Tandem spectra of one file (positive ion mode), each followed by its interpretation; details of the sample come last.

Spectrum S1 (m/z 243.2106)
{"mz": [57.0703,67.0546,69.0703,71.0858,79.0545,81.0701,91.0540,93.0699,95.0855,105.0701,107.0858,109.1011,115.9639,117.0700,119.0854,121.1014,123.1167,131.0856,133.1014,135.1168,145.1012,147.1166,149.1329,159.1171,160.1200,161.1324,173.1327,175.1483,187.1482,201.1637,210.8839,215.1801,220.9051,233.9007,238.8787,243.2107], "intensity": [32,14,26,14,17,49,11,48,64,55,51,42,11,50,51,54,14,136,59,49,137,66,34,187,11,85,190,17,185,145,26,38,12,32,16,1000], "annotation": ["C4H9+","C5H7+","C5H9+","C5H11+","C6H7+","C6H9+","C7H7+","C7H9+","C7H11+","C8H9+","C8H11+","C8H13+","","C9H9+","C9H11+","C9H13+","C9H15+","C10H11+","C10H13+","C10H15+","C11H13+ (loss of C7H14)","C11H15+ (loss of C7H12)","C11H17+ (loss of C7H10)","C12H15+ (loss of C6H12)","","C12H17+ (loss of C6H10)","C13H17+ (loss of C5H10)","C13H19+ (loss of C5H8)","C14H19+ (loss of C4H8)","C15H21+ (loss of C3H6)","","C16H23+ (loss of C2H4)","","","","C18H27+ (precursor)"]}
Which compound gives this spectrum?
The ion is C18H27+. Estimated probability 1.00. Eluted at 413 s.

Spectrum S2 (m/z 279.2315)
{"mz": [55.0183,55.0548,57.0704,67.0546,69.0702,71.0859,79.0544,81.0701,83.0857,85.1013,91.0542,93.0699,95.0856,97.0648,97.1012,99.0805,107.0856,109.1012,113.0960,119.0855,121.1012,123.1168,131.0856,133.1012,135.1168,137.1325,145.1012,147.1169,149.0961,149.1325,153.1274,173.1322,219.2108,243.2105,261.2213,279.2316], "intensity": [166,167,177,770,575,153,215,1000,303,109,95,470,940,111,118,101,418,544,96,103,358,276,114,132,426,198,96,118,114,152,435,110,104,132,250,922], "annotation": ["C3H3O+","C4H7+","C4H9+","C5H7+","C5H9+","C5H11+","C6H7+","C6H9+","C6H11+","C6H13+","C7H7+","C7H9+","C7H11+","C6H9O+","C7H13+","C6H11O+","C8H11+","C8H13+","C7H13O+","C9H11+","C9H13+","C9H15+","C10H11+","C10H13+","C10H15+","C10H17+","C11H13+","C11H15+","C10H13O+","C11H17+","C10H17O+","","C16H27+ (loss of C2H4O2)","C18H27+ (loss of 2 H2O)","C18H29O+ (loss of H2O)","C18H31O2+ (precursor)"]}
What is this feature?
The ion is C18H31O2+. Estimated probability 1.00. Eluted at 413 s.

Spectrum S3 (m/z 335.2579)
{"mz": [55.0548,67.0546,69.0702,71.0858,79.0544,81.0700,83.0856,91.0543,93.0699,95.0855,99.0804,105.0698,107.0855,109.1011,111.0805,119.0857,121.1014,131.0856,133.1012,135.1171,139.1118,145.1013,147.1166,149.1326,151.1115,159.1170,161.1323,171.1167,173.1329,187.1484,191.1427,205.1587,275.2373,285.2210,303.2313,335.2576], "intensity": [145,372,240,327,197,369,259,164,407,304,249,221,264,157,137,223,171,180,267,145,125,148,170,219,178,131,123,122,143,192,174,258,158,185,1000,316], "annotation": ["C4H7+","C5H7+","C5H9+","C5H11+","C6H7+","C6H9+","C6H11+","C7H7+","C7H9+","C7H11+","C6H11O+","C8H9+","C8H11+","C8H13+","C7H11O+","C9H11+","C9H13+","C10H11+","C10H13+","C10H15+","C9H15O+","C11H13+","C11H15+","C11H17+","C10H15O+","C12H15+","C12H17+","C13H15+","C13H17+","C14H19+","C13H19O+","C14H21O+","C19H31O+ (loss of C2H4O2)","C20H29O+ (loss of CH6O2)","C20H31O2+ (loss of CH4O)","C21H35O3+ (precursor)"]}
Annotation?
The ion is C21H35O3+. Estimated probability 1.00. Eluted at 414 s.
Possible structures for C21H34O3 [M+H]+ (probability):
methyl 7-[(1R,2S)-2-oct-1-ynyl-5-oxocyclopentyl]heptanoate, CCCCCCC#CC1CCC(=O)C1CCCCCCC(=O)OC: 0.11
something else: 0.89

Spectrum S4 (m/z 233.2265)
{"mz": [55.0548,57.0704,67.0547,69.0703,79.0543,81.0701,83.0494,84.9597,91.0543,93.0700,95.0855,105.0699,107.0856,109.1011,121.1012,123.1167,133.0651,135.1169,149.1327,151.1483,159.1168,163.1479,173.1322,204.2591,217.1589,225.2704,229.1795,233.2251], "intensity": [57,187,377,45,223,440,176,52,47,267,426,56,328,206,1000,57,513,794,318,65,67,61,87,47,493,40,43,874], "annotation": ["C4H7+","C4H9+","C5H7+","C5H9+","C6H7+","C6H9+","","","C7H7+","C7H9+","C7H11+","C8H9+","C8H11+","C8H13+","C9H13+","C9H15+","","C10H15+ (loss of C7H14)","C11H17+ (loss of C6H12)","C11H19+ (loss of C6H10)","","C12H19+ (loss of C5H10)","","","","","","C17H29+ (precursor)"]}
What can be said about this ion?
The ion is C17H29+. Estimated probability 0.98. Eluted at 414 s.
Possible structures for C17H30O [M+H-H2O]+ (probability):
heptadeca-7,9,12-trien-6-ol, CCCCC=CCC=CC=CC(O)CCCCC: 0.28
heptadeca-9,11,14-trien-8-ol, CCC=CCC=CC=CC(O)CCCCCCC: 0.11
CCCCCCCC=CCC=CC=CC(O)CC (in silico): 0.04
something else: 0.57

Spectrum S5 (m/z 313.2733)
{"mz": [55.0547,57.0340,57.0704,67.0547,69.0703,70.9067,71.0494,71.0859,75.0444,79.0544,81.0700,83.0858,85.0654,85.1012,95.0855,97.1011,103.0754,109.1012,111.1166,123.1168,131.0854,134.9142,137.1325,218.8700,257.2477,313.2736], "intensity": [67,188,501,151,178,16,58,347,14,15,294,267,12,225,530,148,20,245,30,83,25,14,53,17,27,1000], "annotation": ["C4H7+","C3H5O+","C4H9+","C5H7+","C5H9+","","C4H7O+","C5H11+","","","C6H9+","C6H11+","","C6H13+","C7H11+","C7H13+","","C8H13+","C8H15+","C9H15+","C10H11+","","C10H17+","","C16H33O2+ (loss of C3H4O)","C19H37O3+ (precursor)"]}
What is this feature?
The ion is C19H37O3+. Likely class: Glycerolipids. Possibly formed in the source. Estimated probability 1.00. Eluted at 416 s.

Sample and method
Organism: Mus musculus
MS platform: Q Exactive
Preparation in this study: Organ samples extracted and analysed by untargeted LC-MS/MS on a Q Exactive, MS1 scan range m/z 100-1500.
Material: heart
Sex: female
Study: ABX 3D Mouse Plates 22-28
